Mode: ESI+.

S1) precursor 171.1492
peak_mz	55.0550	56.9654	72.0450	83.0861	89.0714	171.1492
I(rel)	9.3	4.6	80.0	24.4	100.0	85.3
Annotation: Main product ions: 89.0714 C3H9N2O+, 83.0861 C6H11+, 72.0450 C3H6NO+, 55.0550 C4H7+. Ion C9H19N2O+, likely [M+H]+ of C9H18N2O; structure open. Estimated probability 0.90. Elutes at 203 s.
Candidates for C9H18N2O [M+H]+, with the chance of each: 0.28 3-Cyclohexyl-1,1-dimethylurea, CN(C)C(=O)NC1CCCCC1 | 0.72 not listed

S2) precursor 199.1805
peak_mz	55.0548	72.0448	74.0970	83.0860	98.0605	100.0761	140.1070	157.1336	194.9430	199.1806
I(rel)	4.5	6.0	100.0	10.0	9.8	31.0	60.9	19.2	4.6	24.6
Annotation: Ion C11H23N2O+, likely [M+H]+ of C11H22N2O; structure open. Class: Organic carbonic acids and derivatives. Estimated probability 0.90. Elutes at 204 s.
Candidates for C11H22N2O [M+H]+, with the chance of each: 0.20 3-cyclohexyl-1,1-diethylurea, CCN(CC)C(=O)NC1CCCCC1 | 0.80 not listed

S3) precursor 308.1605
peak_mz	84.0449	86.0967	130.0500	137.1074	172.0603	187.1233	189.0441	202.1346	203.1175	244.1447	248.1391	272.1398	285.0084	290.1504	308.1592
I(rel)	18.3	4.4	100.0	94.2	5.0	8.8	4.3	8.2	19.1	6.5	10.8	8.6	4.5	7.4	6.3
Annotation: Ion C15H22N3O4+, likely [M+H]+ of C15H21N3O4; structure open. Class: Carboxylic acids and derivatives. Estimated probability 0.99. Elutes at 205 s.

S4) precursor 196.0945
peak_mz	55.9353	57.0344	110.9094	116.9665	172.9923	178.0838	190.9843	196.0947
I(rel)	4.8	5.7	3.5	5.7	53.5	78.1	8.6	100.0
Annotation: Composition C8H15NNaO3+; not identified further. This ion alone may not settle the call. Estimated probability 0.97. Elutes at 206 s.

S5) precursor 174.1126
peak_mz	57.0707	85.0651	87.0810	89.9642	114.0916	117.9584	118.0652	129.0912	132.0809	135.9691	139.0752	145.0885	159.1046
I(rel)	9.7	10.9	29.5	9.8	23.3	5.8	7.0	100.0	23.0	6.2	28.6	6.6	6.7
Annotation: Composition C8H16NO3+; not identified further. Estimated probability 0.99. Elutes at 206 s.

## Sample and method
Organism: Nostoc punctiforme PCC 73102
Instrument: Q Exactive HF
Preparation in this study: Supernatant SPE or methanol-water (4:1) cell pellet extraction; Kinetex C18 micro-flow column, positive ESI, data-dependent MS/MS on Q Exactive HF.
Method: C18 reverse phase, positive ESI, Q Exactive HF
Material: culture supernatant (SPE)
Extract: solid-phase extraction of supernatant
Project: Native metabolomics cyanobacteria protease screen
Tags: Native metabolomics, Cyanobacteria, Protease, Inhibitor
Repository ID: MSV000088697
